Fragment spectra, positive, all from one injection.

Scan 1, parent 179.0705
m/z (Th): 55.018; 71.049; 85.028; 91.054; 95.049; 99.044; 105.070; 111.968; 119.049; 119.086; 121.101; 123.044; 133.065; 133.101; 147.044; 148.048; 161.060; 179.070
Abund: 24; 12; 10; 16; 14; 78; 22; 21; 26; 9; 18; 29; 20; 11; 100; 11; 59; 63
ion: C3H3O+ (C7H8O2 lost); C4H7O+ (C6H4O2 lost); C4H5O2+ (C6H6O lost); C7H7+ (C3H4O3 lost); C6H7O+ (C4H4O2 lost); C5H7O2+ (C5H4O lost); C8H9+ (C2H2O3 lost); -; C8H7O+ (C2H4O2 lost); -; -; C7H7O2+ (C3H4O lost); C9H9O+ (CH2O2 lost); -; C9H7O2+ (CH4O lost); -; C10H9O2+ (H2O lost); C10H11O3+ precursor
-> Composition C10H11O3+; not identified further. Estimated probability 1.00. Eluted at 3.0 min.

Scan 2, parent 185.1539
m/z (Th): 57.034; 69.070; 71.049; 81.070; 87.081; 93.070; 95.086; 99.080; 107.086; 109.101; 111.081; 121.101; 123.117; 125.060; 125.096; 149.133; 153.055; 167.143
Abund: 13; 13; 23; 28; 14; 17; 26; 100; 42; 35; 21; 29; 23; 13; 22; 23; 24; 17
ion: C3H5O+ (C8H16O lost); C5H9+ (C6H12O2 lost); C4H7O+ (C7H14O lost); C6H9+ (C5H12O2 lost); C5H11O+ (C6H10O lost); C7H9+ (C4H12O2 lost); C7H11+ (C4H10O2 lost); C6H11O+ (C5H10O lost); C8H11+ (C3H10O2 lost); C8H13+ (C3H8O2 lost); C7H11O+ (C4H10O lost); C9H13+ (C2H8O2 lost); C9H15+ (C2H6O2 lost); -; C8H13O+ (C3H8O lost); C11H17+ (2 H2O lost); -; C11H19O+ (H2O lost)
-> Ion C11H21O2+, likely [M+H]+ of C11H20O2; structure open. Estimated probability 0.93. Eluted at 3.0 min.

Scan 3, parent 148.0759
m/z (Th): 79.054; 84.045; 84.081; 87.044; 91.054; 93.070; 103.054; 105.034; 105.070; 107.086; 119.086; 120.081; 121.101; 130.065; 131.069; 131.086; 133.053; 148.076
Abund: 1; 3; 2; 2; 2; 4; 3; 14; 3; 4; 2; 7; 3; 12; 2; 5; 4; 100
ion: C6H7+ (C3H3NO lost); C4H6NO+ (C5H4 lost); -; -; C7H7+ (C2H3NO lost); C7H9+ (C2HNO lost); C8H7+ (CH3NO lost); C7H5O+ (C2H5N lost); C8H9+ (HNCO lost); -; -; C8H10N+ (CO lost); -; C9H8N+ (H2O lost); -; -; C8H7NO+•; C9H10NO+ precursor
-> Ion C9H10NO+, likely [M+H]+ of C9H9NO; structure open. Estimated probability 0.97. Eluted at 3.0 min.
Candidates for C9H9NO [M+H]+, with the chance of each: 3-methyl-2-oxindole, CC1C(O)=Nc2ccccc21 0.12; something else 0.88

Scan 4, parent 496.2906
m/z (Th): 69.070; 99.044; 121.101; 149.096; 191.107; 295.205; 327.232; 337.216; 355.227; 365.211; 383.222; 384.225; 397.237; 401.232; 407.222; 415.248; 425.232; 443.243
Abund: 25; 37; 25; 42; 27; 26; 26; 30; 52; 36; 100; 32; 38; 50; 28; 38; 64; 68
ion: C5H9+; C5H7O2+; C9H13+; C10H13O+; C12H15O2+; -; C22H31O2+ (C4H11NO6 lost); C23H29O2+ (C3H13NO6 lost); C23H31O3+ (C3H11NO5 lost); C24H29O3+ (C2H13NO5 lost); C24H31O4+ (C2H11NO4 lost); -; C25H33O4+ (CH9NO4 lost); C24H33O5+ (C2H9NO3 lost); C26H31O4+ (H11NO4 lost); C25H35O5+ (CH7NO3 lost); C26H33O5+ (H9NO3 lost); C26H35O6+ (2 H2O + NH3 lost)
-> Ion C26H42NO8+, likely [M+NH4]+ of C26H38O8; structure open. Estimated probability 0.98. Eluted at 3.1 min.
Candidates for C26H38O8 [M+NH4]+, with the chance of each: C=C1CC2C(C)(CCC(=O)O)C(C(C)(C)O)CCC2(C)C2C(=O)OC(C)(C(=O)OC)C(=O)C12C 0.11; C=C1CC2C(C)(CCC(=O)O)C(C(C)(C)O)CCC2(C)C2(C(=O)OC)C(=O)C(C)(O)C(=O)C12C 0.06; something else 0.83

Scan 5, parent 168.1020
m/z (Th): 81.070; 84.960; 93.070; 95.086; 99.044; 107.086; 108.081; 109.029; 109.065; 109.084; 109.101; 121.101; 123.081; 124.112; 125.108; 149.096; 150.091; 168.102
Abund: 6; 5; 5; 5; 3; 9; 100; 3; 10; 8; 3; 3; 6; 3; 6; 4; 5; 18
ion: C6H9+ (C3H5NO2 lost); -; C7H9+ (C2H5NO2 lost); C7H11+ (C2H3NO2 lost); -; C8H11+ (CH3NO2 lost); C7H10N+ (C2H4O2 lost); -; C7H9O+ (C2H5NO lost); -; -; -; C8H11O+ (CH3NO lost); -; -; -; C9H12NO+ (H2O lost); C9H14NO2+ precursor
-> Ion C9H14NO2+, likely [M+H]+ of C9H13NO2; structure open. Estimated probability 0.89. Eluted at 3.1 min.

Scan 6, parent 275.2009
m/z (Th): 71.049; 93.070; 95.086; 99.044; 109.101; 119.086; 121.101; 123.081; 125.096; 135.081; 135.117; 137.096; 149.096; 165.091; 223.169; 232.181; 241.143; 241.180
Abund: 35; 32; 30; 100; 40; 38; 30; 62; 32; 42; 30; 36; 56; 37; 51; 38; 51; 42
ion: C4H7O+; C7H9+ (C11H18O2 lost); C7H11+ (C11H16O2 lost); C5H7O2+ (C13H20 lost); C8H13+ (C10H14O2 lost); C9H11+ (C9H16O2 lost); C9H13+ (C9H14O2 lost); C8H11O+ (C10H16O lost); C8H13O+ (C10H14O lost); C9H11O+ (C9H16O lost); C10H15+ (C8H12O2 lost); C9H13O+ (C9H14O lost); C10H13O+ (C8H14O lost); C10H13O2+ (C8H14 lost); C14H23O2+ (C4H4 lost); -; -; -
-> Composition C18H27O2+; not identified further. Estimated probability 1.00. Eluted at 3.2 min.

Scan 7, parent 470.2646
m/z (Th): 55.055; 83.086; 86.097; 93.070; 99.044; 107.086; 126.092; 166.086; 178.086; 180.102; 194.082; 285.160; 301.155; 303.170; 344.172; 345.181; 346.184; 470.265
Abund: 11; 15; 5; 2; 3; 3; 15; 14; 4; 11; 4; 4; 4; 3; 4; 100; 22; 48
ion: C4H7+; C6H11+; C5H12N+; -; -; -; C7H12NO+; C9H12NO2+; -; C10H14NO2+; -; C17H21N2O2+ (C9H15NO3 lost); -; -; -; C19H25N2O4+ (C7H11NO lost); -; C26H36N3O5+ precursor
-> Composition C26H36N3O5+; not identified further. May be an in-source fragment. Estimated probability 0.93. Eluted at 3.3 min.

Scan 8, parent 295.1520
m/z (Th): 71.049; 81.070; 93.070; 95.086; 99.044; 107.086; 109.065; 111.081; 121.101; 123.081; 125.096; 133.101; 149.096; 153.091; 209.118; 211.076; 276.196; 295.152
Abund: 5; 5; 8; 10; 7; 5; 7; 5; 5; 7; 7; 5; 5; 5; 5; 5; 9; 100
ion: C4H7O+; C6H9+; C7H9+; C7H11+; C5H7O2+ (C9H17NaO3 lost); C8H11+ (C6H13NaO5 lost); C7H9O+ (C7H15NaO4 lost); C7H11O+ (C7H13NaO4 lost); C9H13+ (C5H11NaO5 lost); C8H11O+ (C6H13NaO4 lost); C8H13O+ (C6H11NaO4 lost); C10H13+ (C4H11NaO5 lost); C10H13O+ (C4H11NaO4 lost); C9H13O2+ (C5H11NaO3 lost); C12H17O3+ (C2H7NaO2 lost); -; -; C14H24NaO5+ precursor
-> Composition C14H24NaO5+; not identified further. This ion alone may not settle the call. Estimated probability 0.93. Eluted at 3.3 min.

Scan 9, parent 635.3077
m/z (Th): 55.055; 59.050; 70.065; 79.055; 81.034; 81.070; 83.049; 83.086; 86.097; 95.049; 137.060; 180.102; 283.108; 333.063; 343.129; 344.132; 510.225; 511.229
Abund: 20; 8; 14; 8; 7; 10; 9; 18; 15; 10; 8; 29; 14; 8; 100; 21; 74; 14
ion: C4H7+; C3H7O+; C4H8N+; C6H7+; C5H5O+; C6H9+; C5H7O+; C6H11+; C5H12N+; C6H7O+; C8H9O2+; C10H14NO2+; C16H15N2O3+; C17H9N4O4+; C18H19N2O5+; -; C27H32N3O7+ (C7H11NO lost); -
-> Ion C34H43N4O8+, likely [M+H]+ of C34H42N4O8; structure open. Estimated probability 0.92. Eluted at 3.4 min.

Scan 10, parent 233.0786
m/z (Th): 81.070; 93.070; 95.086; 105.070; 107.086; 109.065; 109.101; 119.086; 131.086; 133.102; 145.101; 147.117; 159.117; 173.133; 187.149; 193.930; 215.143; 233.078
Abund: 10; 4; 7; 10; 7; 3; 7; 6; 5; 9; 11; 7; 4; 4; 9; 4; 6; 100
ion: C6H9+ (C5H5NaO4 lost); C7H9+ (C4H5NaO4 lost); C7H11+ (C4H3NaO4 lost); C8H9+ (C3H5NaO4 lost); C8H11+ (C3H3NaO4 lost); C7H9O+ (C4H5NaO3 lost); C8H13+ (C3HNaO4 lost); C9H11+ (C2H3NaO4 lost); C10H11+ (CH3NaO4 lost); -; -; -; -; -; -; -; -; C11H14NaO4+ precursor
-> Ion C11H14NaO4+, likely [M+Na]+ of C11H14O4; structure open. Estimated probability 0.96. Eluted at 3.4 min.

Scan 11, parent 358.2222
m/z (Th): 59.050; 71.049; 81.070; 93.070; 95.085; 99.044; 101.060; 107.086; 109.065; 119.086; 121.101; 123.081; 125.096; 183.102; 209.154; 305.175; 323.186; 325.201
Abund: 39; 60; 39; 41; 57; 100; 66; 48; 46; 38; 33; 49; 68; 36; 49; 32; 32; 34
ion: C3H7O+; C4H7O+; C6H9+; C7H9+; C7H11+; C5H7O2+; C5H9O2+; C8H11+; C7H9O+; C9H11+; C9H13+; C8H11O+; C8H13O+; C10H15O3+ (C8H17NO3 lost); C13H21O2+ (C5H11NO4 lost); C18H25O4+ (2 H2O + NH3 lost); C18H27O5+ (H2O + NH3 lost); -
-> Composition C18H32NO6+; not identified further. Estimated probability 0.97. Eluted at 3.5 min.

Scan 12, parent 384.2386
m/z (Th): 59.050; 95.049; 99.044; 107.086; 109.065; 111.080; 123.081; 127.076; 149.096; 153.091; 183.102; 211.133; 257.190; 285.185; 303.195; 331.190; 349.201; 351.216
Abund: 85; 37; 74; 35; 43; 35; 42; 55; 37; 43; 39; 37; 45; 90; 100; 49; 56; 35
ion: C3H7O+; C6H7O+; C5H7O2+; C8H11+; C7H9O+; C7H11O+; C8H11O+; C7H11O2+; C10H13O+; C9H13O2+; C10H15O3+; C12H19O3+ (C8H15NO3 lost); C18H25O+ (C2H9NO5 lost); C19H25O2+ (CH9NO4 lost); C19H27O3+ (CH7NO3 lost); C20H27O4+ (2 H2O + NH3 lost); C20H29O5+ (H2O + NH3 lost); -
-> Composition C20H34NO6+; not identified further. Estimated probability 0.99. Eluted at 3.5 min.

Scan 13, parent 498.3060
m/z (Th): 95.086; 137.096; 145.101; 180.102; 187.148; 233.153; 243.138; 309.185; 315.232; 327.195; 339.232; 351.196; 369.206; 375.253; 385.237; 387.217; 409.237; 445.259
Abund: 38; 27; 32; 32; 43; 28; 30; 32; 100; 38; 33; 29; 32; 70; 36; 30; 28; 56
ion: C7H11+; C9H13O+; C11H13+; C10H14NO2+; C14H19+; C15H21O2+; C16H19O2+; -; C21H31O2+ (C5H13NO6 lost); -; C23H31O2+ (C3H13NO6 lost); C23H27O3+ (C3H17NO5 lost); C23H29O4+ (C3H15NO4 lost); C23H35O4+ (C3H9NO4 lost); C24H33O4+ (C2H11NO4 lost); C23H31O5+ (C3H13NO3 lost); C26H33O4+ (H11NO4 lost); C26H37O6+ (2 H2O + NH3 lost)
-> Composition C26H44NO8+; not identified further. Estimated probability 0.93. Eluted at 3.5 min.

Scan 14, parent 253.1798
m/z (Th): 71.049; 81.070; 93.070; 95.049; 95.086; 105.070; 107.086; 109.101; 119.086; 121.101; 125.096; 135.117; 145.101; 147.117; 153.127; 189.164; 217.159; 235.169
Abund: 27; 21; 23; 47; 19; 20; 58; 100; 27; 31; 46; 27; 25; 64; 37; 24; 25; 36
ion: C4H7O+ (C11H18O2 lost); C6H9+ (C9H16O3 lost); C7H9+ (C8H16O3 lost); C6H7O+ (C9H18O2 lost); C7H11+ (C8H14O3 lost); C8H9+ (C7H16O3 lost); C8H11+ (C7H14O3 lost); C8H13+ (C7H12O3 lost); C9H11+ (C6H14O3 lost); C9H13+ (C6H12O3 lost); C8H13O+ (C7H12O2 lost); C10H15+ (C5H10O3 lost); -; C11H15+ (C4H10O3 lost); C10H17O+ (C5H8O2 lost); -; -; C15H23O2+ (H2O lost)
-> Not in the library, but it fragments like b-Caryophyllene oxide (C=C1CCC2OC2(C)CCC2C1CC2(C)C) offset by +31.9898 = +O2. Formula C15H24O3, [M+H]+. The formula is firmer than the structure. Eluted at 3.6 min.

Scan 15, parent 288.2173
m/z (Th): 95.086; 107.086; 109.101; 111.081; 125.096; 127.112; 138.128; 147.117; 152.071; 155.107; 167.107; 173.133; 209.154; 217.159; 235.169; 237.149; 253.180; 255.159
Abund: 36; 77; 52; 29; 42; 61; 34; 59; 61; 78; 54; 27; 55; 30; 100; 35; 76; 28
ion: C7H11+ (C8H19NO4 lost); C8H11+ (C7H19NO4 lost); C8H13+ (C7H17NO4 lost); C7H11O+ (C8H19NO3 lost); C8H13O+ (C7H17NO3 lost); C8H15O+ (C7H15NO3 lost); -; C11H15+ (C4H15NO4 lost); C8H10NO2+ (C7H20O2 lost); C9H15O2+ (C6H15NO2 lost); -; C13H17+ (C2H13NO4 lost); C13H21O2+ (C2H9NO2 lost); C15H21O+ (H9NO3 lost); C15H23O2+ (2 H2O + NH3 lost); -; C15H25O3+ (H2O + NH3 lost); -
-> Composition C15H30NO4+; not identified further. Estimated probability 1.00. Eluted at 3.6 min.

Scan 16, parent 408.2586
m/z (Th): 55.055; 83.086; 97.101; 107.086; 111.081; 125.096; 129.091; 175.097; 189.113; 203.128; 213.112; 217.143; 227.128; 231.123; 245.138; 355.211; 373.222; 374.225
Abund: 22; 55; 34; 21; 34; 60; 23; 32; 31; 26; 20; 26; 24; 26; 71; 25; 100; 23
ion: C4H7+; C6H11+; C7H13+; C8H11+; C7H11O+; C8H13O+; C7H13O2+; C8H15O4+; C9H17O4+; C10H19O4+; C11H17O4+ (C8H21NO4 lost); C11H21O4+ (C8H17NO4 lost); -; C11H19O5+ (C8H19NO3 lost); C12H21O5+ (C7H17NO3 lost); C19H31O6+ (2 H2O + NH3 lost); C19H33O7+ (H2O + NH3 lost); -
-> Ion C19H38NO8+, likely [M+NH4]+ of C19H34O8; structure open. Estimated probability 0.99. Eluted at 3.7 min.

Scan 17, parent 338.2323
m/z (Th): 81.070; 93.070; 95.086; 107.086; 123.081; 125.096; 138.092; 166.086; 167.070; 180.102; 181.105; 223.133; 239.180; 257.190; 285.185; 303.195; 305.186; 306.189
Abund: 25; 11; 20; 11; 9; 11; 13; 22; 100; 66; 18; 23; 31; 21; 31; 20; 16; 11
ion: C6H9+; C7H9+; C7H11+; C8H11+; C8H11O+; C8H13O+; -; C9H12NO2+ (C10H20O2 lost); C9H11O3+ (C10H21NO lost); C10H14NO2+ (C9H18O2 lost); -; C13H19O3+ (C6H13NO lost); C18H23+ (CH9NO4 lost); C18H25O+ (CH7NO3 lost); C19H25O2+ (2 H2O + NH3 lost); C19H27O3+ (H2O + NH3 lost); -; -
-> Composition C19H32NO4+; not identified further. Estimated probability 0.91. Eluted at 3.7 min.

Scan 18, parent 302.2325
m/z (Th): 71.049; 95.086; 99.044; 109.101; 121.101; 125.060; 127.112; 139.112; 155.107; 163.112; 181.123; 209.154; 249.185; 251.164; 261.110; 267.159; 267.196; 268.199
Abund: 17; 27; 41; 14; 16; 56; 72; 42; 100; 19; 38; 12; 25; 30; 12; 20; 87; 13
ion: C4H7O+; C7H11+; C5H7O2+; C8H13+ (C8H19NO4 lost); C9H13+ (C7H19NO4 lost); C7H9O2+ (C9H23NO2 lost); C8H15O+ (C8H17NO3 lost); C9H15O+ (C7H17NO3 lost); C9H15O2+ (C7H17NO2 lost); C11H15O+ (C5H17NO3 lost); -; C13H21O2+ (C3H11NO2 lost); C16H25O2+ (2 H2O + NH3 lost); -; -; -; C16H27O3+ (H2O + NH3 lost); -
-> Ion C16H32NO4+, likely [M+NH4]+ of C16H28O4; structure open. Estimated probability 0.96. Eluted at 3.7 min.

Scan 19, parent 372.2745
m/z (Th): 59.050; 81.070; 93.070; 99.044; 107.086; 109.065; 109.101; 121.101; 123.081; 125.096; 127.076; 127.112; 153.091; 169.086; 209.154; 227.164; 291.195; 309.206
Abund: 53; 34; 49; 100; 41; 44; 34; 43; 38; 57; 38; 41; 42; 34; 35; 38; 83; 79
ion: C3H7O+; C6H9+; C7H9+; C5H7O2+; C8H11+; C7H9O+; C8H13+; C9H13+; C8H11O+; C8H13O+; C7H11O2+; C8H15O+; C9H13O2+; C9H13O3+; C13H21O2+ (C7H17NO3 lost); C13H23O3+ (C7H15NO2 lost); C18H27O3+ (C2H11NO2 lost); C18H29O4+ (C2H9NO lost)
-> Best ion formula, uncertain: C20H38NO5+. Estimated probability 0.81. Eluted at 3.8 min.

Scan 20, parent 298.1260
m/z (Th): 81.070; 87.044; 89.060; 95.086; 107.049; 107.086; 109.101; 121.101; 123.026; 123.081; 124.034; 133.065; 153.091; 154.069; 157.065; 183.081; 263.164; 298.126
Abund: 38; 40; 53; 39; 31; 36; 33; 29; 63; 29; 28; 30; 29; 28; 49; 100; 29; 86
ion: C6H9+; -; -; C7H11+; C7H7O+ (C11H13NS lost); C8H11+ (C10H9NOS lost); C8H13+ (C10H7NOS lost); C9H13+ (C9H7NOS lost); C7H7S+ (C11H13NO lost); C8H11O+ (C10H9NS lost); C7H8S+•; C9H9O+ (C9H11NS lost); -; C8H12NS+ (C10H8O lost); C11H9O+ (C7H11NS lost); C13H11O+ (C5H9NS lost); -; C18H20NOS+ precursor
-> [M+H]+ of C18H19NOS: Duloxetine, CNCCC(Oc1cccc2ccccc12)c1cccs1, or an isomer much like it. Estimated probability 0.90. Eluted at 3.8 min.
Candidates for C18H19NOS [M+H]+, with the chance of each: Duloxetine, CNCCC(Oc1cccc2ccccc12)c1cccs1 0.25; N-methyl-3-naphthalen-1-yloxy-3-thiophen-3-ylpropan-1-amine, CNCCC(Oc1cccc2ccccc12)c1ccsc1 0.05; something else 0.70

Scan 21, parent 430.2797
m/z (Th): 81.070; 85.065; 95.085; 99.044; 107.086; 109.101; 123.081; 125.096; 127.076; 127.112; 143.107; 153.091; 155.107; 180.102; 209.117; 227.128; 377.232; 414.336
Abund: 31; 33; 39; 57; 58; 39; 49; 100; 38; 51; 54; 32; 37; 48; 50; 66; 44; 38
ion: C6H9+; C5H9O+; C7H11+; C5H7O2+; C8H11+; C8H13+; C8H11O+; C8H13O+; C7H11O2+; C8H15O+; C8H15O2+; C9H13O2+; C9H15O2+; C10H14NO2+; C12H17O3+; C12H19O4+; C22H33O5+ (2 H2O + NH3 lost); -
-> Composition C22H40NO7+; not identified further. Estimated probability 0.97. Eluted at 3.9 min.

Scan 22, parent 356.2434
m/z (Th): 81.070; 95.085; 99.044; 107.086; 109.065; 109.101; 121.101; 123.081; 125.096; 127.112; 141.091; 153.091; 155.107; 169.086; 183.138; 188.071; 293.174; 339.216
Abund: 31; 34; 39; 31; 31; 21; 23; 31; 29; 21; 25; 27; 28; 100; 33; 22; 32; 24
ion: C6H9+; C7H11+; C5H7O2+; C8H11+; C7H9O+; C8H13+; C9H13+; C8H11O+; C8H13O+; C8H15O+; C8H13O2+; C9H13O2+; C9H15O2+; C9H13O3+ (C10H21NO2 lost); C11H19O2+ (C8H15NO3 lost); C11H10NO2+ (C8H24O3 lost); -; C19H31O5+ (NH3 lost)
-> Composition C19H34NO5+; not identified further. Estimated probability 1.00. Eluted at 4.0 min.

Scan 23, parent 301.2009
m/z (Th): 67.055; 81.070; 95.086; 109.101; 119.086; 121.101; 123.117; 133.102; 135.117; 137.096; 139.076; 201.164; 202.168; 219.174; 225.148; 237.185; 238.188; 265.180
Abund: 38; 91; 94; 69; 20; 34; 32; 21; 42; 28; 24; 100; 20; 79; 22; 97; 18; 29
ion: C5H7+; C6H9+; C7H11+; C8H13+ (C8H16O5 lost); C9H11+ (C7H18O5 lost); C9H13+ (C7H16O5 lost); C9H15+ (C7H14O5 lost); C10H13+ (C6H16O5 lost); C10H15+ (C6H14O5 lost); C9H13O+ (C7H16O4 lost); -; C15H21+ (CH8O5 lost); -; C15H23O+ (CH6O4 lost); -; C15H25O2+ (CH2O2 + H2O lost); -; C16H25O3+ (2 H2O lost)
-> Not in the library, but it fragments like a known compound (O=C(O)CCCCCCCCCCC(=O)CCCCC(=O)O) offset by -14.0157 = -CH2. Ion C16H29O5+, neutral C16H28O5. Likely change: one CH2 fewer (demethylated form or lower homolog). Treat the relationship as a lead only. Eluted at 4.0 min.

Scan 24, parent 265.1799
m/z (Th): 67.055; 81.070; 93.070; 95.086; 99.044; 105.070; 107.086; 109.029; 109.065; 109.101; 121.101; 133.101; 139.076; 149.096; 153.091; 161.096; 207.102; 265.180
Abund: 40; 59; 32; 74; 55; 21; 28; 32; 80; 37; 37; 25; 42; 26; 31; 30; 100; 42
ion: C5H7+ (C11H18O3 lost); C6H9+ (C10H16O3 lost); C7H9+ (C9H16O3 lost); C7H11+ (C9H14O3 lost); C5H7O2+ (C11H18O lost); C8H9+ (C8H16O3 lost); C8H11+ (C8H14O3 lost); C6H5O2+ (C10H20O lost); C7H9O+ (C9H16O2 lost); C8H13+ (C8H12O3 lost); C9H13+ (C7H12O3 lost); C10H13+ (C6H12O3 lost); C8H11O2+ (C8H14O lost); C10H13O+ (C6H12O2 lost); C9H13O2+ (C7H12O lost); C11H13O+ (C5H12O2 lost); C12H15O3+ (C4H10 lost); C16H25O3+ precursor
-> Composition C16H25O3+; not identified further. May be an in-source fragment. Estimated probability 1.00. Co-elutes with scan 23, which gives this ion as a fragment: possibly formed in the source. Eluted at 4.0 min.

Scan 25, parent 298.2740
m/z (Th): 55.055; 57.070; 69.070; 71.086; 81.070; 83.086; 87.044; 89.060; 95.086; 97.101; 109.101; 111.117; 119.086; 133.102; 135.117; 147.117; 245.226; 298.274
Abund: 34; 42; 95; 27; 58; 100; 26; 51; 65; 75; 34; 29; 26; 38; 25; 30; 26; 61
ion: C4H7+; C4H9+; C5H9+; C5H11+; C6H9+; C6H11+; C4H7O2+; -; C7H11+; C7H13+; C8H13+ (C10H23NO2 lost); C8H15+ (C10H21NO2 lost); C9H11+ (C9H25NO2 lost); C10H13+ (C8H23NO2 lost); C10H15+ (C8H21NO2 lost); C11H15+ (C7H21NO2 lost); C18H29+ (2 H2O + NH3 lost); C18H36NO2+ precursor
-> Composition C18H36NO2+; not identified further. Estimated probability 1.00. Eluted at 4.1 min.

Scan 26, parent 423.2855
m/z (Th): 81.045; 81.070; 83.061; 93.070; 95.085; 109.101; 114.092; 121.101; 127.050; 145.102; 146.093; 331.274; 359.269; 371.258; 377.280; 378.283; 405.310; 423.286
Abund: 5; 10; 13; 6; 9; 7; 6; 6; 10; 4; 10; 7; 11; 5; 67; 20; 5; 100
ion: C4H5N2+; C6H9+; C4H7N2+; C7H9+; C7H11+; C8H13+; C6H12NO+; C9H13+; C5H7N2O2+; C11H13+; -; C21H35N2O+ (C2H4O4 lost); C22H35N2O2+ (CH2O2 + H2O lost); -; C22H37N2O3+ (CH2O2 lost); -; -; C23H39N2O5+ precursor
-> Ion C23H39N2O5+, likely [M+H]+ of C23H38N2O5; structure open. Estimated probability 0.85. Eluted at 4.3 min.

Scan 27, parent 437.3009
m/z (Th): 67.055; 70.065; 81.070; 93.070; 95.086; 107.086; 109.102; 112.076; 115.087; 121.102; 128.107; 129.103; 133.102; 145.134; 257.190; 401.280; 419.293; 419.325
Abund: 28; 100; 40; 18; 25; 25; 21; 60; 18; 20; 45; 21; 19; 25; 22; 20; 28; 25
ion: C5H7+; C4H8N+; C6H9+; C7H9+; C7H11+; C8H11+; C8H13+; C6H10NO+; C5H11N2O+; C9H13+; C7H14NO+; C6H13N2O+; C10H13+; C7H17N2O+; C18H25O+ (C6H16N2O4 lost); C24H37N2O3+ (2 H2O lost); -; -
-> Best ion formula, uncertain: C24H41N2O5+. Estimated probability 0.77. Eluted at 4.4 min.

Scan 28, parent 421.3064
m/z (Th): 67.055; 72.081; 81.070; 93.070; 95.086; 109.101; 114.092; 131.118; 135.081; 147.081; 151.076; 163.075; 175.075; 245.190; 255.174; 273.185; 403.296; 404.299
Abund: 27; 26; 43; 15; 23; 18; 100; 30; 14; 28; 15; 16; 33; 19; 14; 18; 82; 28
ion: C5H7+; C4H10N+; C6H9+; C7H9+; C7H11+; C8H13+; C6H12NO+; C6H15N2O+; C9H11O+; C10H11O+; C9H11O2+; C10H11O2+; C11H11O2+; C17H25O+ (C7H16N2O3 lost); -; C18H25O2+ (C6H16N2O2 lost); C24H39N2O3+ (H2O lost); -
-> Ion C24H41N2O4+, likely [M+H]+ of C24H40N2O4; structure open. Estimated probability 0.82. Eluted at 4.5 min.

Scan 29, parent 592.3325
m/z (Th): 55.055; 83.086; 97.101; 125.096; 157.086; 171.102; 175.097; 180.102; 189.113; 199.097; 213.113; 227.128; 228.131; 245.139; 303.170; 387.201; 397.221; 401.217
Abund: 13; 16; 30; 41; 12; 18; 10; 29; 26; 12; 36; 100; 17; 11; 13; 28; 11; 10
ion: C4H7+; C6H11+; C7H13+; C8H13O+; C8H13O3+; C9H15O3+; C8H15O4+; C10H14NO2+; C9H17O4+; C10H15O4+; C11H17O4+; C12H19O4+; -; C12H21O5+; -; C19H31O8+; -; C20H33O8+ (C8H17NO4 lost)
-> Composition C28H50NO12+; not identified further. Estimated probability 0.98. Eluted at 4.5 min.

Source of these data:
Source: Homo sapiens
Acquired on: Q Exactive
Study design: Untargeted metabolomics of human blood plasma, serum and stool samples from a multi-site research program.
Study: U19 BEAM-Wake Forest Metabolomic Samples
Keywords: Serum, Plasma, Fecal
